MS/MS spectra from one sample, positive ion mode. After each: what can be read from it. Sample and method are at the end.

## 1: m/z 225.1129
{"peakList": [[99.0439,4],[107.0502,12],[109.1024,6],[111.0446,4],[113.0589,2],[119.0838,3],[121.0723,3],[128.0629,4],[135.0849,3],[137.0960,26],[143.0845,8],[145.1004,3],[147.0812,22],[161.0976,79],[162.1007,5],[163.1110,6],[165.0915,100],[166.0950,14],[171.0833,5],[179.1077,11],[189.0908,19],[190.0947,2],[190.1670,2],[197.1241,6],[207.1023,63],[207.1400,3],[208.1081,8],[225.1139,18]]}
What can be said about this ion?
Composition C12H17O4+; not identified further. Confidence 1.00. Elutes at 187 s.
Peaks: m/z 99.0439 C5H7O2+; m/z 107.0502 C7H7O+; m/z 109.1024 C8H13+; m/z 137.0960 C9H13O+ (C3H4O3 lost); m/z 147.0812 C10H11O+ (C2H6O3 lost); m/z 163.1110 C11H15O+ (CH2O3 lost); m/z 165.0915 C10H13O2+ (C2H4O2 lost); m/z 179.1077 C11H15O2+ (CH2O2 lost); m/z 189.0908 C12H13O2+ (2 H2O lost); m/z 207.1023 C12H15O3+ (H2O lost); m/z 225.1139 C12H17O4+ (precursor)

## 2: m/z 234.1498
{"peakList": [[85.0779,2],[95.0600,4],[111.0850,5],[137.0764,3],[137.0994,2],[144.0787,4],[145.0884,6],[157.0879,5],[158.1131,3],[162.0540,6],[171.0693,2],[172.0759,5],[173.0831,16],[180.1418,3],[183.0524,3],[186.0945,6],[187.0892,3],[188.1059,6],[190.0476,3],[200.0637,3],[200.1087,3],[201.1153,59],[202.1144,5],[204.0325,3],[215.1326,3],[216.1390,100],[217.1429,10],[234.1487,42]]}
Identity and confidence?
Composition C14H20NO2+; not identified further. Confidence 1.00. Elutes at 188 s.
Peaks: m/z 172.0759 C11H10NO+ (C3H10O lost); m/z 173.0831 C11H11NO+•; m/z 201.1153 C13H15NO+•; m/z 216.1390 C14H18NO+ (H2O lost); m/z 234.1487 C14H20NO2+ (precursor)

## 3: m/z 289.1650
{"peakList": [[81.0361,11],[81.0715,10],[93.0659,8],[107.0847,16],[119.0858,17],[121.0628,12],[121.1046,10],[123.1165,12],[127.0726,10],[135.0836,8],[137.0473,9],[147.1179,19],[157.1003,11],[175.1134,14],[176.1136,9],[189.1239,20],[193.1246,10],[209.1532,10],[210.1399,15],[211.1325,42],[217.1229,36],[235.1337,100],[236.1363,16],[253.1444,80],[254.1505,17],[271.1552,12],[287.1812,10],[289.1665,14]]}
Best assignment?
C14H25O6+; most likely C14H24O6 as [M+H]+. No structure assigned. Confidence 0.80. Elutes at 190 s.
Peaks: m/z 107.0847 C8H11+; m/z 119.0858 C9H11+; m/z 123.1165 C9H15+; m/z 147.1179 C11H15+; m/z 209.1532 C13H21O2+ (CH4O4 lost); m/z 211.1325 C12H19O3+ (C2H6O3 lost); m/z 217.1229 C14H17O2+ (H8O4 lost); m/z 235.1337 C14H19O3+ (3 H2O lost); m/z 253.1444 C14H21O4+ (2 H2O lost); m/z 271.1552 C14H23O5+ (H2O lost); m/z 289.1665 C14H25O6+ (precursor)

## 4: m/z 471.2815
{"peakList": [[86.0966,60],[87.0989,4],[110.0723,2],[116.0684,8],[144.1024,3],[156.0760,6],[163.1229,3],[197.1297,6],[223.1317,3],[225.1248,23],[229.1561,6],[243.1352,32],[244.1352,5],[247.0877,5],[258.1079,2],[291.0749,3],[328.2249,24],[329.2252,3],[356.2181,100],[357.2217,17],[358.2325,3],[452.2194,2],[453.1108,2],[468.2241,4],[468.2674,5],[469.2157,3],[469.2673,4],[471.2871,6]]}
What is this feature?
C22H39N4O7+; most likely C22H38N4O7 as [M+H]+. No structure assigned. Confidence 0.94. Elutes at 200 s.
Peaks: m/z 86.0966 C5H12N+; m/z 197.1297 C10H17N2O2+; m/z 225.1248 C11H17N2O3+; m/z 229.1561 C11H21N2O3+; m/z 243.1352 C11H19N2O4+; m/z 244.1352 C15H18NO2+; m/z 247.0877 C16H11N2O+; m/z 328.2249 C16H30N3O4+; m/z 356.2181 C17H30N3O5+; m/z 471.2871 C22H39N4O7+ (precursor)

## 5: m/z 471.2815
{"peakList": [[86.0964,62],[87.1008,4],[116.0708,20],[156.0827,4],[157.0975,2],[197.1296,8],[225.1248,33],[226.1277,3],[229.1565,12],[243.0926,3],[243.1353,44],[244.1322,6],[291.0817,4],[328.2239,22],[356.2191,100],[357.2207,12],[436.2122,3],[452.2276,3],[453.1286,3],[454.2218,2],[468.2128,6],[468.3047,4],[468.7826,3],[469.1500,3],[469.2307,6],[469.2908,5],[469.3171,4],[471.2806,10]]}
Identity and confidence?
C22H39N4O7+; most likely C22H38N4O7 as [M+H]+. No structure assigned. Confidence 0.95. Elutes at 201 s.
Peaks: m/z 86.0964 C5H12N+; m/z 116.0708 C5H10NO2+; m/z 197.1296 C10H17N2O2+; m/z 225.1248 C11H17N2O3+; m/z 229.1565 C11H21N2O3+; m/z 243.1353 C11H19N2O4+; m/z 328.2239 C16H30N3O4+; m/z 356.2191 C17H30N3O5+; m/z 471.2806 C22H39N4O7+ (precursor)

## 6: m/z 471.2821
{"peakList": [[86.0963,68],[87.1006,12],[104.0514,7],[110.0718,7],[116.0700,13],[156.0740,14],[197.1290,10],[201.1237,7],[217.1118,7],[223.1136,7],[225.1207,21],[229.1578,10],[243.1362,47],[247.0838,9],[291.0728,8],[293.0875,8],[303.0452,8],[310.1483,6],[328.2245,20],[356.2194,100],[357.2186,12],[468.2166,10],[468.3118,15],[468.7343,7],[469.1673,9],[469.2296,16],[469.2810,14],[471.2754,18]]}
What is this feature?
C22H39N4O7+; most likely C22H38N4O7 as [M+H]+. No structure assigned. Confidence 0.91. Elutes at 203 s.
Peaks: m/z 86.0963 C5H12N+; m/z 110.0718 C5H8N3+; m/z 116.0700 C5H10NO2+; m/z 197.1290 C10H17N2O2+; m/z 201.1237 C9H17N2O3+; m/z 223.1136 C16H15O+; m/z 225.1207 C6H17N4O5+; m/z 243.1362 C14H17N3O+•; m/z 247.0838 C11H11N4O3+; m/z 328.2245 C16H30N3O4+; m/z 356.2194 C17H30N3O5+; m/z 357.2186 C21H29N2O3+

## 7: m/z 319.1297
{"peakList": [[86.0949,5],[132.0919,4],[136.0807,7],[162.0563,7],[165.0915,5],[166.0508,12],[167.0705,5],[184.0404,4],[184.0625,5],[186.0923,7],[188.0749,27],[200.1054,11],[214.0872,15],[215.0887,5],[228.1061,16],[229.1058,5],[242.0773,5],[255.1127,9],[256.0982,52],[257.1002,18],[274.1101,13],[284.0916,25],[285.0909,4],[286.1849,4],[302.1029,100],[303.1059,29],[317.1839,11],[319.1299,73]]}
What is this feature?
Composition C16H19N2O5+; not identified further. Confidence 0.98. Elutes at 207 s.
Peaks: m/z 162.0563 C9H8NO2+; m/z 165.0915 C10H13O2+; m/z 166.0508 C8H8NO3+; m/z 167.0705 C9H11O3+; m/z 184.0404 C11H6NO2+; m/z 186.0923 C12H12NO+; m/z 214.0872 C13H12NO2+; m/z 255.1127 C15H15N2O2+ (CH2O2 + H2O lost); m/z 256.0982 C15H14NO3+ (CH5NO2 lost); m/z 284.0916 C16H14NO4+ (H2O + NH3 lost); m/z 302.1029 C16H16NO5+ (NH3 lost); m/z 319.1299 C16H19N2O5+ (precursor)

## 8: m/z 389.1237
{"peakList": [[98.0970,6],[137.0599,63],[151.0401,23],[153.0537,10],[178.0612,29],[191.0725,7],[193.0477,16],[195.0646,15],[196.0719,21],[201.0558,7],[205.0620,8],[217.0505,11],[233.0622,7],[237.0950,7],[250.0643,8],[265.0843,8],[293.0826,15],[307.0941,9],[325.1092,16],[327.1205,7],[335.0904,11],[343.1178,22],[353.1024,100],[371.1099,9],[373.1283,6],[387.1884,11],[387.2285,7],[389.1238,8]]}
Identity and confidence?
C20H21O8+; most likely C20H20O8 as [M+H]+. No structure assigned. Confidence 0.92. Elutes at 208 s.
Structure candidates for C20H20O8 [M+H]+, most likely first: COc1cc(CC(Oc2ccc(C=CC(=O)O)cc2OC)C(=O)O)ccc1O 0.07; COc1cc(C2OC(O)C3C(c4ccc(O)c(OC)c4)OC(=O)C23)ccc1O 0.05; COc1cc(C2C(C(=O)O)C(c3ccc(O)c(OC)c3)C2C(=O)O)ccc1O 0.04; not listed 0.84
Peaks: m/z 137.0599 C8H9O2+; m/z 151.0401 C8H7O3+; m/z 195.0646 C10H11O4+; m/z 201.0558 C12H9O3+; m/z 217.0505 C12H9O4+; m/z 293.0826 C18H13O4+ (C2H8O4 lost); m/z 325.1092 C19H17O5+ (CH2O2 + H2O lost); m/z 335.0904 C20H15O5+ (3 H2O lost); m/z 343.1178 C19H19O6+ (CH2O2 lost); m/z 353.1024 C20H17O6+ (2 H2O lost); m/z 389.1238 C20H21O8+ (precursor)

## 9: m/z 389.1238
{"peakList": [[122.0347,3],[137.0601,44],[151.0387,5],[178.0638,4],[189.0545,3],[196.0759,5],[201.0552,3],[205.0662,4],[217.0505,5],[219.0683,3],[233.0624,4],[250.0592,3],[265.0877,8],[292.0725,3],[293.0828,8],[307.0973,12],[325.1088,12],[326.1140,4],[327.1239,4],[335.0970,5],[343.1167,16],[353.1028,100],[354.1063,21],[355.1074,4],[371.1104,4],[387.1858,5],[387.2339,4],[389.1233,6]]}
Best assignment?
C20H21O8+; most likely C20H20O8 as [M+H]+. No structure assigned. Confidence 0.98. Elutes at 210 s.
Structure candidates for C20H20O8 [M+H]+, most likely first: COc1cc(C2OC(O)C3C(c4ccc(O)c(OC)c4)OC(=O)C23)ccc1O 0.18; COc1cc(C2C(C(=O)O)C(C(=O)O)C2c2ccc(O)c(OC)c2)ccc1O 0.06; COc1cc(C2Oc3c(OC)cc(C=CC(=O)O)cc3C2C(O)O)ccc1O 0.03; COc1cc(C=C(C(=O)O)C(Cc2ccc(O)c(OC)c2)C(=O)O)ccc1O (in silico) 0.03; not listed 0.70
Peaks: m/z 137.0601 C8H9O2+; m/z 151.0387 C8H7O3+; m/z 217.0505 C12H9O4+; m/z 265.0877 C17H13O3+; m/z 293.0828 C18H13O4+ (C2H8O4 lost); m/z 307.0973 C19H15O4+ (CH6O4 lost); m/z 325.1088 C19H17O5+ (CH2O2 + H2O lost); m/z 327.1239 C19H19O5+ (CH2O3 lost); m/z 343.1167 C19H19O6+ (CH2O2 lost); m/z 353.1028 C20H17O6+ (2 H2O lost); m/z 389.1233 C20H21O8+ (precursor)

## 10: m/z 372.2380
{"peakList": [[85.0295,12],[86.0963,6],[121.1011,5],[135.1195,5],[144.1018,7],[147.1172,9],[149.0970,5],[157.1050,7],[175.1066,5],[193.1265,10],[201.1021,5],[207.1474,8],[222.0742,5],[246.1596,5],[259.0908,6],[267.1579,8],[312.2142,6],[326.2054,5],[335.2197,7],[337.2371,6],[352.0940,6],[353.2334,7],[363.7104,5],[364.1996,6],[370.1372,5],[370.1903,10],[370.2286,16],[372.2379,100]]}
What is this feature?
CAR 12:2;O2, C19H33NO6, [M+H]+; acylcarnitine by its class-specific fragments. Elutes at 221 s.
Peaks: m/z 85.0295 C4H5O2+; m/z 86.0963 C5H12N+; m/z 121.1011 C9H13+; m/z 144.1018 C7H14NO2+; m/z 147.1172 C11H15+; m/z 149.0970 C10H13O+; m/z 267.1579 C15H23O4+; m/z 372.2379 C19H34NO6+ (precursor)

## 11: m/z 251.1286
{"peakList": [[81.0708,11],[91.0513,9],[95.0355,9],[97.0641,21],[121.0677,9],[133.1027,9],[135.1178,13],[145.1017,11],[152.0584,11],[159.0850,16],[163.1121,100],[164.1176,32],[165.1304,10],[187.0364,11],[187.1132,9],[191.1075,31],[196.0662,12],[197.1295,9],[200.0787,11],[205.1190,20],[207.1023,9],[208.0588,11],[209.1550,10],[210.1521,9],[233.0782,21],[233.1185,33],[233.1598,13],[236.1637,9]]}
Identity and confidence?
Composition C14H19O4+; not identified further. Confidence 1.00. Elutes at 224 s.
Peaks: m/z 81.0708 C6H9+; m/z 97.0641 C6H9O+; m/z 135.1178 C10H15+; m/z 145.1017 C11H13+; m/z 163.1121 C11H15O+ (C3H4O3 lost); m/z 187.1132 C13H15O+ (CH2O2 + H2O lost); m/z 191.1075 C12H15O2+ (C2H4O2 lost); m/z 207.1023 C12H15O3+ (C2H4O lost); m/z 233.1185 C14H17O3+ (H2O lost)

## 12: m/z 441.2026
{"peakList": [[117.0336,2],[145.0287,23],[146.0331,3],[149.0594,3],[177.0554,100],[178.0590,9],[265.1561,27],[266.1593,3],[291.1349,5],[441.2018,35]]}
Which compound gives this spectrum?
Diferuloyl putrescine, C24H28N2O6, [M+H]+, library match (level 2). SMILES COc1cc(C=CC(=O)NCCCCNC(=O)C=Cc2ccc(O)c(OC)c2)ccc1O. Belongs to Benzenoids / Phenols. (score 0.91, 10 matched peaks). Elutes at 233 s.
Peaks: m/z 117.0336 C8H5O+; m/z 145.0287 C9H5O2+; m/z 149.0594 C9H9O2+ (*C=Cc1ccc(O)c(OC)c1); m/z 177.0554 C10H9O3+ feruloyl acylium; m/z 265.1561 C14H21N2O3+ (*NCCCCNC(=O)C=Cc1ccc(O)c(OC)c1); m/z 291.1349 C15H19N2O4+ (*C(=O)NCCCCNC(=O)C=Cc1ccc(O)c(OC)c1); m/z 441.2018 C24H29N2O6+ (precursor)

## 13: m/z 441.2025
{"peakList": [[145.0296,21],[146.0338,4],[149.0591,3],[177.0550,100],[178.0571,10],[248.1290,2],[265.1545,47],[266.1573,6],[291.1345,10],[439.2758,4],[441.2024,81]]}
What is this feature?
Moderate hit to Diferuloyl putrescine, COc1cc(C=CC(=O)NCCCCNC(=O)C=Cc2ccc(O)c(OC)c2)ccc1O; C24H28N2O6 as [M+H]+. The formula is firmer than the structure. Belongs to Benzenoids > Phenols. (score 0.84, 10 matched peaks). Elutes at 234 s.
Peaks: m/z 145.0296 C9H5O2+; m/z 149.0591 C9H9O2+; m/z 177.0550 C10H9O3+; m/z 248.1290 C14H18NO3+; m/z 265.1545 C14H21N2O3+; m/z 291.1345 C15H19N2O4+; m/z 441.2024 C24H29N2O6+ (precursor)

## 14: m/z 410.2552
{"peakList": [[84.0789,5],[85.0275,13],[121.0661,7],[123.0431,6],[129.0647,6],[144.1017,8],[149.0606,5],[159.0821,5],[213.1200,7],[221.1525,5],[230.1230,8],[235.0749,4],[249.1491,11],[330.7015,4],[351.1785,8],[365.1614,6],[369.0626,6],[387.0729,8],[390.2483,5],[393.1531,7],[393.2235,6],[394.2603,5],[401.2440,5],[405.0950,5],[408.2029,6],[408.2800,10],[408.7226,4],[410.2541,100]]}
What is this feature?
CAR 15:4;O2, C22H35NO6, [M+H]+; acylcarnitine by its class-specific fragments. Elutes at 238 s.
Peaks: m/z 144.1017 C7H14NO2+; m/z 149.0606 C9H9O2+; m/z 249.1491 C15H21O3+; m/z 410.2541 C22H36NO6+ (precursor)

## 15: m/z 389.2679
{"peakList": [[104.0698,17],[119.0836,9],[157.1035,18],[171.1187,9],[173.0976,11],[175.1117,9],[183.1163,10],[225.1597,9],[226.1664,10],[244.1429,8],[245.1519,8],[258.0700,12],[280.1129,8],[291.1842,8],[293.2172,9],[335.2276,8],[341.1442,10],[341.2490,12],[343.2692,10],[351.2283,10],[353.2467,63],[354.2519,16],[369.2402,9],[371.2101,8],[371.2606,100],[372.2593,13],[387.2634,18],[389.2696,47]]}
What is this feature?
Composition C24H37O4+; not identified further. Likely class: Steroids and steroid derivatives. Confidence 1.00. Elutes at 249 s.
Structure candidates for C24H36O4 [M+H]+, most likely first: 3,12-Diketocholanic acid, CC(CCC(=O)O)C1CCC2C3CCC4CC(=O)CCC4(C)C3CC(=O)C12C 0.12; not listed 0.88
Peaks: m/z 173.0976 C12H13O+; m/z 175.1117 C12H15O+; m/z 183.1163 C14H15+; m/z 341.2490 C23H33O2+ (CH4O2 lost); m/z 353.2467 C24H33O2+ (2 H2O lost); m/z 371.2606 C24H35O3+ (H2O lost)

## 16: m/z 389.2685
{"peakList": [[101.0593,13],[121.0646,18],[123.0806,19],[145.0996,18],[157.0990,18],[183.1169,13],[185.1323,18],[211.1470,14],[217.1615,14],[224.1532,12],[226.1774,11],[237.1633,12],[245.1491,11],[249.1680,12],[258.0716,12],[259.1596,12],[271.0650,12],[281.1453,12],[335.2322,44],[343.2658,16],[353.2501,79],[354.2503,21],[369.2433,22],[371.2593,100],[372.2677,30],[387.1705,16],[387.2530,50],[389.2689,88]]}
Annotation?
Precursor ion composition C24H37O4+; no structure assigned. Elutes at 255 s.
Peaks: m/z 101.0593 C5H9O2+; m/z 121.0646 C8H9O+; m/z 123.0806 C8H11O+; m/z 183.1169 C14H15+; m/z 185.1323 C14H17+; m/z 343.2658 C23H35O2+ (CH2O2 lost); m/z 353.2501 C24H33O2+ (2 H2O lost); m/z 371.2593 C24H35O3+ (H2O lost); m/z 372.2677 C24H36O3+•; m/z 389.2689 C24H37O4+ (precursor)

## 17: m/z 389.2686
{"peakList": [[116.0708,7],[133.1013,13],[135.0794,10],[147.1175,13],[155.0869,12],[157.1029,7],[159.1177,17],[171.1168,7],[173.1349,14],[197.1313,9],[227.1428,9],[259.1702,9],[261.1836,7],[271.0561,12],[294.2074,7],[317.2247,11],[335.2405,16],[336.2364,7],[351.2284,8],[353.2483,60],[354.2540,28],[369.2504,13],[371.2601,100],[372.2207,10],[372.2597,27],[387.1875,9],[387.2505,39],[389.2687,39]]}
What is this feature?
Composition C24H37O4+; not identified further. Likely class: Steroids and steroid derivatives. Confidence 1.00. Elutes at 256 s.
Structure candidates, most likely first: 3,12-Diketocholanic acid, CC(CCC(=O)O)C1CCC2C3CCC4CC(=O)CCC4(C)C3CC(=O)C12C as [M+H]+ 0.17; 7alpha-hydroxy-3-oxochol-4-en-24-oate, CC(CCC(=O)O)C1CCC2C3C(O)CC4=CC(=O)CCC4(C)C3CCC12C as [M+H]+ 0.09; 3-Dehydrocholic acid, CC(CCC(=O)O)C1CCC2C3C(O)CC4CC(=O)CCC4(C)C3CC(O)C12C as [M+H-H2O]+ 0.07; 3,11-Dioxo-5beta-cholan-24-oic Acid, CC(CCC(=O)O)C1CCC2C3CCC4CC(=O)CCC4(C)C3C(=O)CC12C as [M+H]+ 0.05; 3,6-Diketocholanic acid, CC(CCC(=O)O)C1CCC2C3CC(=O)C4CC(=O)CCC4(C)C3CCC12C as [M+H]+ 0.04; not listed 0.58
Peaks: m/z 133.1013 C10H13+; m/z 147.1175 C11H15+; m/z 155.0869 C12H11+; m/z 159.1177 C12H15+; m/z 171.1168 C13H15+; m/z 227.1428 C16H19O+; m/z 259.1702 C17H23O2+; m/z 353.2483 C24H33O2+ (2 H2O lost); m/z 371.2601 C24H35O3+ (H2O lost); m/z 389.2687 C24H37O4+ (precursor)

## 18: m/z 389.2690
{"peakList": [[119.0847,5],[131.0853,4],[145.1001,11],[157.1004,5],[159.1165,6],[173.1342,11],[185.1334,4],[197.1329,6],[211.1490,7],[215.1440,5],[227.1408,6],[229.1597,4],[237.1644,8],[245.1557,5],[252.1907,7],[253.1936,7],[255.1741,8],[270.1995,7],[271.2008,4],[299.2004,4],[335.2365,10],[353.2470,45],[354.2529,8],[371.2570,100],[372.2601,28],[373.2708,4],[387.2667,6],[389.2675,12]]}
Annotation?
Composition C24H37O4+; not identified further. Likely class: Steroids and steroid derivatives. Confidence 1.00. Elutes at 265 s.
Structure candidates, most likely first: 3beta-Hydroxy-11-oxo-5beta-chol-8-en-24-oic Acid, CC(CCC(=O)O)C1CCC2C3=C(C(=O)CC21C)C1(C)CCC(O)CC1CC3 as [M+H]+ 0.04; 3,12-Diketocholanic acid, CC(CCC(=O)O)C1CCC2C3CCC4CC(=O)CCC4(C)C3CC(=O)C12C as [M+H]+ 0.04; 3beta,7alpha,12alpha-Trihydroxychol-5-en-24-oic Acid, CC(CCC(=O)O)C1CCC2C3C(O)C=C4CC(O)CCC4(C)C3CC(O)C12C as [M+H-H2O]+ 0.03; not listed 0.89
Peaks: m/z 131.0853 C10H11+; m/z 159.1165 C12H15+; m/z 185.1334 C14H17+; m/z 197.1329 C15H17+; m/z 211.1490 C16H19+; m/z 215.1440 C15H19O+; m/z 229.1597 C16H21O+; m/z 245.1557 C16H21O2+; m/z 255.1741 C18H23O+; m/z 335.2365 C24H31O+ (3 H2O lost); m/z 353.2470 C24H33O2+ (2 H2O lost); m/z 371.2570 C24H35O3+ (H2O lost); m/z 389.2675 C24H37O4+ (precursor)

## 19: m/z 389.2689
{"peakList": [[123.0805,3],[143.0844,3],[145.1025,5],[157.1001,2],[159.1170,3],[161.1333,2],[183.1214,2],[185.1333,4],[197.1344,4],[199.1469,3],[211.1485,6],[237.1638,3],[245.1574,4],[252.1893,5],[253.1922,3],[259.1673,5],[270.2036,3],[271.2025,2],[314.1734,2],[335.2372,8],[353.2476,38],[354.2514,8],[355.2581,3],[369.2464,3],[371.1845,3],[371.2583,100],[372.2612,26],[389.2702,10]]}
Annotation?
Composition C24H37O4+; not identified further. Likely class: Steroids and steroid derivatives. Confidence 1.00. Elutes at 266 s.
Peaks: m/z 145.1025 C11H13+; m/z 185.1333 C14H17+; m/z 211.1485 C16H19+; m/z 335.2372 C24H31O+ (3 H2O lost); m/z 353.2476 C24H33O2+ (2 H2O lost); m/z 371.2583 C24H35O3+ (H2O lost); m/z 389.2702 C24H37O4+ (precursor)

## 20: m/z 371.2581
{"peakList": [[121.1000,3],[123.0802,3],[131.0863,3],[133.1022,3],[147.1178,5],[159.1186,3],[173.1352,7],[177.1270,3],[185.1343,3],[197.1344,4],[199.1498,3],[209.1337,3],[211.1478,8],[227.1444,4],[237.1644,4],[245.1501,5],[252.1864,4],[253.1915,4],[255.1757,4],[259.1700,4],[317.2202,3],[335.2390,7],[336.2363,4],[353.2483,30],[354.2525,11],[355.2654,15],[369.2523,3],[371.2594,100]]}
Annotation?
Composition C24H35O3+; not identified further. Likely class: Steroids and steroid derivatives. Confidence 1.00. Elutes at 266 s.
Structure candidates, most likely first: 3-Dehydrocholic acid, CC(CCC(=O)O)C1CCC2C3C(O)CC4CC(=O)CCC4(C)C3CC(O)C12C as [M+H-2H2O]+ 0.13; 3-Oxo-5beta-chola-7,11-dien-24-oic Acid, CC(CCC(=O)O)C1CCC2C3=CCC4CC(=O)CCC4(C)C3C=CC21C as [M+H]+ 0.08; CC(CCC(=O)O)C1CCC2C3CCC4CC(O)CC(=O)C4(C)C3CC(O)C12C as [M+H-2H2O]+ 0.04; not listed 0.75
Peaks: m/z 123.0802 C8H11O+; m/z 131.0863 C10H11+; m/z 133.1022 C10H13+; m/z 147.1178 C11H15+; m/z 177.1270 C12H17O+; m/z 199.1498 C15H19+; m/z 209.1337 C16H17+; m/z 211.1478 C16H19+; m/z 227.1444 C16H19O+; m/z 237.1644 C18H21+; m/z 252.1864 C19H24+•; m/z 255.1757 C18H23O+; m/z 259.1700 C17H23O2+; m/z 335.2390 C24H31O+ (2 H2O lost); m/z 353.2483 C24H33O2+ (H2O lost)

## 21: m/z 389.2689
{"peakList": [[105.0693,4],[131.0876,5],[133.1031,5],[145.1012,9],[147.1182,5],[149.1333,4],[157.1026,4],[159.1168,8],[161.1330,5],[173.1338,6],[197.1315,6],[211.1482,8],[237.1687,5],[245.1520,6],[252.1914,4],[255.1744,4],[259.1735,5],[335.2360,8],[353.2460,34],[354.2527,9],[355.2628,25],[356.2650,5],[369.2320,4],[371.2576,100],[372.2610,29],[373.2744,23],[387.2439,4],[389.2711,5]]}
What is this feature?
Composition C24H37O4+; not identified further. Likely class: Steroids and steroid derivatives. Confidence 1.00. Elutes at 268 s.
Peaks: m/z 145.1012 C11H13+; m/z 147.1182 C11H15+; m/z 159.1168 C12H15+; m/z 161.1330 C12H17+; m/z 173.1338 C13H17+; m/z 211.1482 C16H19+; m/z 335.2360 C24H31O+ (3 H2O lost); m/z 353.2460 C24H33O2+ (2 H2O lost); m/z 371.2576 C24H35O3+ (H2O lost); m/z 389.2711 C24H37O4+ (precursor)

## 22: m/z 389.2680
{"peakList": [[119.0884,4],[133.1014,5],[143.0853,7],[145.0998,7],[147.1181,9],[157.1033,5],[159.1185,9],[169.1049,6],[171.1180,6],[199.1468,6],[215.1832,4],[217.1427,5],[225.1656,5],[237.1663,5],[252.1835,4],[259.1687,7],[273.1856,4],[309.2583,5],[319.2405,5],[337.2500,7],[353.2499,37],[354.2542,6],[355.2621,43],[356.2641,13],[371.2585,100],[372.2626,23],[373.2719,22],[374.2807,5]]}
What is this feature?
Composition C24H37O4+; not identified further. Likely class: Steroids and steroid derivatives. Confidence 1.00. Elutes at 269 s.
Peaks: m/z 133.1014 C10H13+; m/z 143.0853 C11H11+; m/z 147.1181 C11H15+; m/z 171.1180 C13H15+; m/z 217.1427 C11H21O4+; m/z 225.1656 C17H21+; m/z 259.1687 C17H23O2+; m/z 273.1856 C18H25O2+; m/z 309.2583 C23H33+ (CH4O4 lost); m/z 353.2499 C24H33O2+ (2 H2O lost); m/z 371.2585 C24H35O3+ (H2O lost)

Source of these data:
Organism or sample type: Mus musculus
Mass spectrometer: maXis
Preparation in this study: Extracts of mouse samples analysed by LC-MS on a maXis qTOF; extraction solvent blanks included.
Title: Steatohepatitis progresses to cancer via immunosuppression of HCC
